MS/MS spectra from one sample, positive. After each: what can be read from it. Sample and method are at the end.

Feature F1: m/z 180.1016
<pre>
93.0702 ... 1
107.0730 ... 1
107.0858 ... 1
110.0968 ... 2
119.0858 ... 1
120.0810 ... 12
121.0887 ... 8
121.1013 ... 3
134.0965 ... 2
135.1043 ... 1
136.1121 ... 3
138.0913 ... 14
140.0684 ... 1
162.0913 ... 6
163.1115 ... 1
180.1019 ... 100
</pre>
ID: The ion is C10H14NO2+. (p = 0.99). Retention 313 s.
Annotated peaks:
  93.0702: C7H9+ loss of C3H5NO2
  107.0858: C8H11+ loss of C2H3NO2
  110.0968: C7H12N+ loss of C3H2O2
  119.0858: C9H11+ loss of CH3NO2
  120.0810: C8H10N+ loss of C2H4O2
  121.0887: C8H11N+•
  121.1013: C9H13+ loss of CHNO2
  134.0965: C9H12N+ loss of CH2O2
  136.1121: C9H14N+ loss of CO2
  138.0913: C8H12NO+ loss of C2H2O
  162.0913: C10H12NO+ loss of H2O
  180.1019: precursor

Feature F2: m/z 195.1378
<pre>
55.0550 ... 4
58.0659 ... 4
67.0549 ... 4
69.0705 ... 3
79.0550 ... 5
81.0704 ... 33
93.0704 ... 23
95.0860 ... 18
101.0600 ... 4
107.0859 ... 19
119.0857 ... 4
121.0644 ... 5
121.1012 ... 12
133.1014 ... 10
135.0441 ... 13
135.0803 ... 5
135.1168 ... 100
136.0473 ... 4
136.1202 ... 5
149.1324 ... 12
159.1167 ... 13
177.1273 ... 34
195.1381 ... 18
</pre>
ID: The ion is C12H19O2+. Class: Lactones. (p = 1.00). Retention 402 s.
Annotated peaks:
  79.0550: C6H7+ loss of C6H12O2
  81.0704: C6H9+ loss of C6H10O2
  93.0704: C7H9+ loss of C5H10O2
  95.0860: C7H11+ loss of C5H8O2
  107.0859: C8H11+ loss of C4H8O2
  121.0644: C8H9O+ loss of C4H10O
  121.1012: C9H13+ loss of C3H6O2
  133.1014: C10H13+ loss of C2H6O2
  135.0803: C9H11O+ loss of C3H8O
  135.1168: C10H15+ loss of C2H4O2
  149.1324: C11H17+ loss of CH2O2
  159.1167: C12H15+ loss of 2 H2O
  177.1273: C12H17O+ loss of H2O
  195.1381: precursor

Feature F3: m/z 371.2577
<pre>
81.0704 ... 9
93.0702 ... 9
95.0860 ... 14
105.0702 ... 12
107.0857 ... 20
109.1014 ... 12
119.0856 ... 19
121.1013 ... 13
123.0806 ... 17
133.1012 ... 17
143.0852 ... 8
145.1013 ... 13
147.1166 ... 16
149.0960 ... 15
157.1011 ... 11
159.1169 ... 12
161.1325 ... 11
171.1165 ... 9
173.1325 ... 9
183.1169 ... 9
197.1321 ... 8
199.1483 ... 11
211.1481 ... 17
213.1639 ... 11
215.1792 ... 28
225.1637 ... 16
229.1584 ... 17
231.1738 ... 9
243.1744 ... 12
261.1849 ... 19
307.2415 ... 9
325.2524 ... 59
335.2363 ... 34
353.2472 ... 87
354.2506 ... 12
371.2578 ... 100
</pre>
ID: The ion is C24H35O3+. (p = 1.00). Retention 323 s.
Annotated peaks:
  81.0704: C6H9+
  93.0702: C7H9+
  95.0860: C7H11+
  105.0702: C8H9+
  107.0857: C8H11+
  109.1014: C8H13+
  119.0856: C9H11+
  121.1013: C9H13+
  123.0806: C8H11O+
  133.1012: C10H13+
  143.0852: C11H11+
  145.1013: C11H13+
  147.1166: C11H15+
  149.0960: C10H13O+
  157.1011: C12H13+
  159.1169: C12H15+
  161.1325: C12H17+
  171.1165: C13H15+
  173.1325: C13H17+ loss of C11H18O3
  183.1169: C14H15+ loss of C10H20O3
  197.1321: C15H17+ loss of C9H18O3
  199.1483: C15H19+ loss of C9H16O3
  211.1481: C16H19+ loss of C8H16O3
  213.1639: C16H21+ loss of C8H14O3
  215.1792: C16H23+ loss of C8H12O3
  225.1637: C17H21+ loss of C7H14O3
  229.1584: C16H21O+ loss of C8H14O2
  231.1738: C16H23O+ loss of C8H12O2
  243.1744: C17H23O+ loss of C7H12O2
  261.1849: C17H25O2+ loss of C7H10O
  307.2415: C23H31+ loss of CH2O2 + H2O
  325.2524: C23H33O+ loss of CH2O2
  335.2363: C24H31O+ loss of 2 H2O
  353.2472: C24H33O2+ loss of H2O
  371.2578: precursor

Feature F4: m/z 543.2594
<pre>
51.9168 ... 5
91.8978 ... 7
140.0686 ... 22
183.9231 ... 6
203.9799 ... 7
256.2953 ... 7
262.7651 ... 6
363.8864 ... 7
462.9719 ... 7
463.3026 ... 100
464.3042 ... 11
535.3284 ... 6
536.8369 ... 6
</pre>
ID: Unassigned. Retention 381 s.

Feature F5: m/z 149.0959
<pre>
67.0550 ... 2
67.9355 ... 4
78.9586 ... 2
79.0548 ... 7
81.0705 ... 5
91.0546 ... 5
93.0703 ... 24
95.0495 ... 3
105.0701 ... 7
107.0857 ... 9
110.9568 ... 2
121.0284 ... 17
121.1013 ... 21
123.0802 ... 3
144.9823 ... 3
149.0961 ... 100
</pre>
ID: The ion is C10H13O+. (p = 1.00). Retention 337 s.
Annotated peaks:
  67.0550: C5H7+ loss of C5H6O
  79.0548: C6H7+ loss of C4H6O
  81.0705: C6H9+ loss of C4H4O
  91.0546: C7H7+ loss of C3H6O
  93.0703: C7H9+ loss of C3H4O
  95.0495: C6H7O+ loss of C4H6
  105.0701: C8H9+ loss of C2H4O
  107.0857: C8H11+ loss of C2H2O
  121.1013: C9H13+ loss of CO
  123.0802: C8H11O+ loss of C2H2
  149.0961: precursor

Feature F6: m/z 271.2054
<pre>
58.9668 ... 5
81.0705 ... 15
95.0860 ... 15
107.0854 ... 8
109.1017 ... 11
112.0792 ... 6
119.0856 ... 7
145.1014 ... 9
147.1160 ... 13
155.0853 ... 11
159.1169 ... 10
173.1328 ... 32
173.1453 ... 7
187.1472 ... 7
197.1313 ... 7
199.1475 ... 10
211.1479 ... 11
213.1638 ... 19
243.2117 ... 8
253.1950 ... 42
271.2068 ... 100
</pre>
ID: The ion is C19H27O+. (p = 1.00). Retention 337 s.
Annotated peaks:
  81.0705: C6H9+ loss of C13H18O
  95.0860: C7H11+ loss of C12H16O
  107.0854: C8H11+ loss of C11H16O
  109.1017: C8H13+ loss of C11H14O
  119.0856: C9H11+ loss of C10H16O
  145.1014: C11H13+ loss of C8H14O
  155.0853: C12H11+ loss of C7H16O
  159.1169: C12H15+ loss of C7H12O
  173.1328: C13H17+ loss of C6H10O
  199.1475: C15H19+ loss of C4H8O
  211.1479: C16H19+ loss of C3H8O
  213.1638: C16H21+ loss of C3H6O
  243.2117: C18H27+ loss of CO
  253.1950: C19H25+ loss of H2O
  271.2068: precursor

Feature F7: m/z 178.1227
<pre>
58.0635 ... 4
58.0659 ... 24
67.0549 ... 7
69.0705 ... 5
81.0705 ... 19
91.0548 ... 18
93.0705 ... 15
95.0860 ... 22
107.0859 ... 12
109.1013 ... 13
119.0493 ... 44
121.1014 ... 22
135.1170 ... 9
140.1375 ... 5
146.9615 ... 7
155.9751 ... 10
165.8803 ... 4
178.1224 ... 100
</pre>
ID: The ion is C11H16NO+. (p = 0.98). Retention 401 s.
Candidates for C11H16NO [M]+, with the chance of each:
  (2-formylphenyl)methyl-trimethylazanium, C[N+](C)(C)Cc1ccccc1C=O, p=0.21
  trimethyl(phenacyl)azanium, C[N+](C)(C)CC(=O)c1ccccc1, p=0.16
  (4-formylphenyl)methyl-trimethylazanium, C[N+](C)(C)Cc1ccc(C=O)cc1, p=0.11
  (3-formylphenyl)methyl-trimethylazanium, C[N+](C)(C)Cc1cccc(C=O)c1, p=0.08
  other, p=0.44
Annotated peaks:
  58.0659: C3H8N+ loss of C8H8O
  67.0549: C5H7+ loss of C6H9NO
  69.0705: C5H9+ loss of C6H7NO
  81.0705: C6H9+ loss of C5H7NO
  91.0548: C7H7+ loss of C4H9NO
  93.0705: C7H9+ loss of C4H7NO
  95.0860: C7H11+ loss of C4H5NO
  107.0859: C8H11+ loss of C3H5NO
  109.1013: C8H13+ loss of C3H3NO
  119.0493: C8H7O+ loss of C3H9N
  121.1014: C9H13+ loss of C2H3NO
  135.1170: C10H15+ loss of HNCO
  178.1224: precursor

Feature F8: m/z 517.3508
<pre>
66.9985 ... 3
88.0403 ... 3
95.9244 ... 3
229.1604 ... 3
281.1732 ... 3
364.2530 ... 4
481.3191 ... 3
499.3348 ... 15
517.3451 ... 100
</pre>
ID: Not annotated. Retention 335 s.

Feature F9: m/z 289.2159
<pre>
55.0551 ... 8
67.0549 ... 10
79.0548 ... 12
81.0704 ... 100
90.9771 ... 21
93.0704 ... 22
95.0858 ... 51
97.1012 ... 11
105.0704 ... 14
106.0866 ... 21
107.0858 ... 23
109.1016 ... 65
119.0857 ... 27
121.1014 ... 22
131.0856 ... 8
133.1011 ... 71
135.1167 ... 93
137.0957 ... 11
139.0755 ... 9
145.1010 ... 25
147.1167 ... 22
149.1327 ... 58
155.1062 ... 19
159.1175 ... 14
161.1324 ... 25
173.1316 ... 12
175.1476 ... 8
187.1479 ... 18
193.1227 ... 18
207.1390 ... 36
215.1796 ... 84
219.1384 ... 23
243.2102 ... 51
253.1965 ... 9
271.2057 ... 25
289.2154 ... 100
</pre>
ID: The ion is C19H29O2+. (p = 1.00). Retention 335 s.
Annotated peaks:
  55.0551: C4H7+
  67.0549: C5H7+
  79.0548: C6H7+
  81.0704: C6H9+
  93.0704: C7H9+ loss of C12H20O2
  95.0858: C7H11+ loss of C12H18O2
  97.1012: C7H13+ loss of C12H16O2
  105.0704: C8H9+ loss of C11H20O2
  107.0858: C8H11+ loss of C11H18O2
  109.1016: C8H13+ loss of C11H16O2
  119.0857: C9H11+ loss of C10H18O2
  121.1014: C9H13+ loss of C10H16O2
  131.0856: C10H11+ loss of C9H18O2
  133.1011: C10H13+ loss of C9H16O2
  135.1167: C10H15+ loss of C9H14O2
  137.0957: C9H13O+ loss of C10H16O
  139.0755: C8H11O2+ loss of C11H18
  145.1010: C11H13+ loss of C8H16O2
  147.1167: C11H15+ loss of C8H14O2
  149.1327: C11H17+ loss of C8H12O2
  155.1062: C9H15O2+ loss of C10H14
  159.1175: C12H15+ loss of C7H14O2
  161.1324: C12H17+ loss of C7H12O2
  175.1476: C13H19+ loss of C6H10O2
  187.1479: C14H19+ loss of C5H10O2
  193.1227: C12H17O2+ loss of C7H12
  207.1390: C13H19O2+ loss of C6H10
  215.1796: C16H23+ loss of C3H6O2
  219.1384: C14H19O2+ loss of C5H10
  243.2102: C18H27+ loss of CH2O2
  271.2057: C19H27O+ loss of H2O
  289.2154: precursor

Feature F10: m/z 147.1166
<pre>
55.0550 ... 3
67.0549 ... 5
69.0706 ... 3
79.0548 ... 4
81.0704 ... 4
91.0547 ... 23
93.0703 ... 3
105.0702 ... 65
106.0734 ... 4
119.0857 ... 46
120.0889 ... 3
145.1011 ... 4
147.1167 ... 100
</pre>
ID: The ion is C11H15+. (p = 1.00). Retention 345 s.
Annotated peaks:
  55.0550: C4H7+ loss of C7H8
  67.0549: C5H7+ loss of C6H8
  79.0548: C6H7+ loss of C5H8
  81.0704: C6H9+ loss of C5H6
  91.0547: C7H7+ loss of C4H8
  93.0703: C7H9+ loss of C4H6
  105.0702: C8H9+ loss of C3H6
  119.0857: C9H11+ loss of C2H4
  147.1167: precursor

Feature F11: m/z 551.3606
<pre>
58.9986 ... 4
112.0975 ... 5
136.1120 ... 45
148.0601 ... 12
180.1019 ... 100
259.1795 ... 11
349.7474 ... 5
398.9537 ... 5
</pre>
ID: No annotation. Retention 338 s.

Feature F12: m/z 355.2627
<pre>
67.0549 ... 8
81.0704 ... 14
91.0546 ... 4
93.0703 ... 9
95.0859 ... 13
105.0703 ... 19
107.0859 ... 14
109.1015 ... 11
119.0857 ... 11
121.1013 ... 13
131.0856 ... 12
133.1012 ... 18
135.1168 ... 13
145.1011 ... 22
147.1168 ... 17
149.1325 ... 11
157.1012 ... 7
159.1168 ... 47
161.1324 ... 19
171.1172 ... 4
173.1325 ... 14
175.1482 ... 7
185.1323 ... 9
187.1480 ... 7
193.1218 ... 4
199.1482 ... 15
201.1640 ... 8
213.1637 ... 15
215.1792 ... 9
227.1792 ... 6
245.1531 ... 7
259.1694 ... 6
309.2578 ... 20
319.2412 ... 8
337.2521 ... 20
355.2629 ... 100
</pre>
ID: The ion is C24H35O2+. (p = 1.00). Retention 313 s.
Annotated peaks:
  67.0549: C5H7+
  81.0704: C6H9+
  91.0546: C7H7+
  93.0703: C7H9+
  95.0859: C7H11+
  105.0703: C8H9+
  107.0859: C8H11+
  109.1015: C8H13+
  119.0857: C9H11+
  121.1013: C9H13+
  131.0856: C10H11+
  133.1012: C10H13+
  135.1168: C10H15+
  145.1011: C11H13+
  147.1168: C11H15+
  149.1325: C11H17+
  157.1012: C12H13+ loss of C12H22O2
  159.1168: C12H15+ loss of C12H20O2
  161.1324: C12H17+ loss of C12H18O2
  171.1172: C13H15+ loss of C11H20O2
  173.1325: C13H17+ loss of C11H18O2
  175.1482: C13H19+ loss of C11H16O2
  185.1323: C14H17+ loss of C10H18O2
  187.1480: C14H19+ loss of C10H16O2
  193.1218: C12H17O2+ loss of C12H18
  199.1482: C15H19+ loss of C9H16O2
  201.1640: C15H21+ loss of C9H14O2
  213.1637: C16H21+ loss of C8H14O2
  215.1792: C16H23+ loss of C8H12O2
  227.1792: C17H23+ loss of C7H12O2
  245.1531: C16H21O2+ loss of C8H14
  259.1694: C17H23O2+ loss of C7H12
  309.2578: C23H33+ loss of CH2O2
  337.2521: C24H33O+ loss of H2O
  355.2629: precursor

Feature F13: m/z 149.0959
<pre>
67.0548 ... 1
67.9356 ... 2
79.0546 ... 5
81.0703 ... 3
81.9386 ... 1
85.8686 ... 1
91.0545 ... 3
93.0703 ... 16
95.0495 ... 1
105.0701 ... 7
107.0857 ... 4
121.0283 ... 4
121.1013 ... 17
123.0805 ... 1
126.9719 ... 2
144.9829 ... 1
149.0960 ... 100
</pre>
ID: The ion is C10H13O+. (p = 1.00). Retention 376 s.
Annotated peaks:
  67.0548: C5H7+ loss of C5H6O
  79.0546: C6H7+ loss of C4H6O
  81.0703: C6H9+ loss of C4H4O
  91.0545: C7H7+ loss of C3H6O
  93.0703: C7H9+ loss of C3H4O
  95.0495: C6H7O+ loss of C4H6
  105.0701: C8H9+ loss of C2H4O
  107.0857: C8H11+ loss of C2H2O
  121.1013: C9H13+ loss of CO
  123.0805: C8H11O+ loss of C2H2
  149.0960: precursor

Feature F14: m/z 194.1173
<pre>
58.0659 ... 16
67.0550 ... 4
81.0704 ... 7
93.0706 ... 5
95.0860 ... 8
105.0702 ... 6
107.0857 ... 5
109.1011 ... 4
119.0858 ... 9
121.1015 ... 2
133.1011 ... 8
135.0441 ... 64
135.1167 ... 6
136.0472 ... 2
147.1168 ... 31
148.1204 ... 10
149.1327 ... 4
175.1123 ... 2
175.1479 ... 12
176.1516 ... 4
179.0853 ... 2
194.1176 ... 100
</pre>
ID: The ion is C11H16NO2+. (p = 0.99). Retention 325 s.
Candidates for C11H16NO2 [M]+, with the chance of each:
  (4-carboxyphenyl)methyl-trimethylazanium, C[N+](C)(C)Cc1ccc(C(=O)O)cc1, p=0.24
  (3-carboxyphenyl)methyl-trimethylazanium, C[N+](C)(C)Cc1cccc(C(=O)O)c1, p=0.13
  other, p=0.63
Annotated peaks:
  58.0659: C3H8N+ loss of C8H8O2
  67.0550: C5H7+ loss of C6H9NO2
  81.0704: C6H9+ loss of C5H7NO2
  93.0706: C7H9+ loss of C4H7NO2
  95.0860: C7H11+ loss of C4H5NO2
  105.0702: C8H9+ loss of C3H7NO2
  107.0857: C8H11+ loss of C3H5NO2
  109.1011: C8H13+ loss of C3H3NO2
  119.0858: C9H11+ loss of C2H5NO2
  133.1011: C10H13+ loss of CH3NO2
  135.0441: C8H7O2+ loss of C3H9N
  135.1167: C10H15+ loss of CHNO2
  194.1176: precursor

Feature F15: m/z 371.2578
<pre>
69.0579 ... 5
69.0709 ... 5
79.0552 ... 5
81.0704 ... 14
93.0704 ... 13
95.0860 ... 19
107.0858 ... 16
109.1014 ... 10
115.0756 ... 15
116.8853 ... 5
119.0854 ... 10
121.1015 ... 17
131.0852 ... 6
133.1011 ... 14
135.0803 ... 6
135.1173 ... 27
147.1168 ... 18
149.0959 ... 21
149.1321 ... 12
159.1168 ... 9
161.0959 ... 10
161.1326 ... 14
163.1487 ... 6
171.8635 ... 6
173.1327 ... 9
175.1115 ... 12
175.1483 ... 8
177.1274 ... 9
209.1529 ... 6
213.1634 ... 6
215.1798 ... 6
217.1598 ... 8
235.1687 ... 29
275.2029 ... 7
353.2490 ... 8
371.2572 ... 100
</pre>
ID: The ion is C24H35O3+. Class: Steroids and steroid derivatives. (p = 1.00). Retention 373 s.
Annotated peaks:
  69.0709: C5H9+
  79.0552: C6H7+
  81.0704: C6H9+
  93.0704: C7H9+
  95.0860: C7H11+
  107.0858: C8H11+
  109.1014: C8H13+
  115.0756: C6H11O2+
  119.0854: C9H11+
  121.1015: C9H13+
  131.0852: C10H11+
  133.1011: C10H13+
  135.0803: C9H11O+
  135.1173: C10H15+
  147.1168: C11H15+
  149.0959: C10H13O+
  149.1321: C11H17+
  159.1168: C12H15+
  161.0959: C11H13O+
  161.1326: C12H17+
  163.1487: C12H19+
  173.1327: C13H17+ loss of C11H18O3
  175.1115: C12H15O+ loss of C12H20O2
  175.1483: C13H19+ loss of C11H16O3
  177.1274: C12H17O+ loss of C12H18O2
  209.1529: C13H21O2+ loss of C11H14O
  213.1634: C16H21+ loss of C8H14O3
  215.1798: C16H23+ loss of C8H12O3
  217.1598: C15H21O+ loss of C9H14O2
  235.1687: C15H23O2+ loss of C9H12O
  353.2490: C24H33O2+ loss of H2O
  371.2572: precursor

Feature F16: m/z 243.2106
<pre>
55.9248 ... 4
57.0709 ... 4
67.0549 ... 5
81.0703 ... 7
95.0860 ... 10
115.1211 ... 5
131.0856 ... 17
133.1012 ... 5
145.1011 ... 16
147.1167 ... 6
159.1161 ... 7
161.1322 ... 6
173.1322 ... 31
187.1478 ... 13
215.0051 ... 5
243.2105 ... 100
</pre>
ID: The ion is C18H27+. (p = 1.00). Retention 400 s.
Annotated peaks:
  57.0709: C4H9+ loss of C14H18
  67.0549: C5H7+ loss of C13H20
  81.0703: C6H9+ loss of C12H18
  95.0860: C7H11+ loss of C11H16
  131.0856: C10H11+ loss of C8H16
  133.1012: C10H13+ loss of C8H14
  145.1011: C11H13+ loss of C7H14
  147.1167: C11H15+ loss of C7H12
  159.1161: C12H15+ loss of C6H12
  161.1322: C12H17+ loss of C6H10
  173.1322: C13H17+ loss of C5H10
  187.1478: C14H19+ loss of C4H8
  243.2105: precursor

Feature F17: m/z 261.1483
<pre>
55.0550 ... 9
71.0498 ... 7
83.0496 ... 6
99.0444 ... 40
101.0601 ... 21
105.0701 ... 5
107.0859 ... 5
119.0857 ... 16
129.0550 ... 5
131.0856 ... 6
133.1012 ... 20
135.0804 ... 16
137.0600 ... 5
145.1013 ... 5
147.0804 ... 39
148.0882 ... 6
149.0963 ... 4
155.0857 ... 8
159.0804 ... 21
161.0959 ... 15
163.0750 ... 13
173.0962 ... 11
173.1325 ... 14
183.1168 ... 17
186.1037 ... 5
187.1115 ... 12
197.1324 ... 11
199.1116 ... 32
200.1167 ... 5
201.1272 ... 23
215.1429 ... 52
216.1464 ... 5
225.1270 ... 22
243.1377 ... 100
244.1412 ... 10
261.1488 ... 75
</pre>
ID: The ion is C16H21O3+. (p = 0.99). Retention 352 s.
Annotated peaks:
  55.0550: C4H7+
  71.0498: C4H7O+ loss of C12H14O2
  83.0496: C5H7O+ loss of C11H14O2
  99.0444: C5H7O2+ loss of C11H14O
  101.0601: C5H9O2+ loss of C11H12O
  105.0701: C8H9+ loss of C8H12O3
  107.0859: C8H11+ loss of C8H10O3
  119.0857: C9H11+ loss of C7H10O3
  129.0550: C6H9O3+ loss of C10H12
  131.0856: C10H11+ loss of C6H10O3
  133.1012: C10H13+ loss of C6H8O3
  135.0804: C9H11O+ loss of C7H10O2
  137.0600: C8H9O2+ loss of C8H12O
  145.1013: C11H13+ loss of C5H8O3
  147.0804: C10H11O+ loss of C6H10O2
  149.0963: C10H13O+ loss of C6H8O2
  155.0857: C12H11+ loss of C4H10O3
  159.0804: C11H11O+ loss of C5H10O2
  161.0959: C11H13O+ loss of C5H8O2
  163.0750: C10H11O2+ loss of C6H10O
  173.0962: C12H13O+ loss of C4H8O2
  173.1325: C13H17+ loss of C3H4O3
  183.1168: C14H15+ loss of C2H6O3
  187.1115: C13H15O+ loss of C3H6O2
  197.1324: C15H17+ loss of CH2O2 + H2O
  199.1116: C14H15O+ loss of C2H6O2
  201.1272: C14H17O+ loss of C2H4O2
  215.1429: C15H19O+ loss of CH2O2
  225.1270: C16H17O+ loss of 2 H2O
  243.1377: C16H19O2+ loss of H2O
  261.1488: precursor

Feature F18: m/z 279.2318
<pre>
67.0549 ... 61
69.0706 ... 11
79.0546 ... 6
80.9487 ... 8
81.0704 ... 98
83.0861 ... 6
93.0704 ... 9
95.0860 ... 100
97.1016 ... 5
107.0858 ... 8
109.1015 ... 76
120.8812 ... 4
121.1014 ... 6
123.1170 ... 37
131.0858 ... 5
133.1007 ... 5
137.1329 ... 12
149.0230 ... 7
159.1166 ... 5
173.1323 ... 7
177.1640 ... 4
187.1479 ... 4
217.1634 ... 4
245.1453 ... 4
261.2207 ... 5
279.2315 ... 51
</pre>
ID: The ion is C18H31O2+. (p = 1.00). Retention 370 s.
Annotated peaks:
  67.0549: C5H7+
  69.0706: C5H9+
  79.0546: C6H7+
  81.0704: C6H9+ loss of C12H22O2
  83.0861: C6H11+ loss of C12H20O2
  93.0704: C7H9+ loss of C11H22O2
  95.0860: C7H11+ loss of C11H20O2
  97.1016: C7H13+ loss of C11H18O2
  107.0858: C8H11+ loss of C10H20O2
  109.1015: C8H13+ loss of C10H18O2
  121.1014: C9H13+ loss of C9H18O2
  123.1170: C9H15+ loss of C9H16O2
  131.0858: C10H11+ loss of C8H20O2
  133.1007: C10H13+ loss of C8H18O2
  137.1329: C10H17+ loss of C8H14O2
  177.1640: C13H21+ loss of C5H10O2
  261.2207: C18H29O+ loss of H2O
  279.2315: precursor

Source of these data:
Source: Rattus norvegicus
Acquired on: Q Exactive
Extract: methanol-water methanol-water (1:1)
Time: time point 3
Material: feces
Sleep: ad libitum
Latitude and longitude as deposited: 42.06 N, 87.67 W
Strain: Sprague Dawley
Method: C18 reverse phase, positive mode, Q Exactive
Treatment: prebiotic diet (GOS and polydextrose)
Project: ONR Primary - Stool and Plasma
Accession: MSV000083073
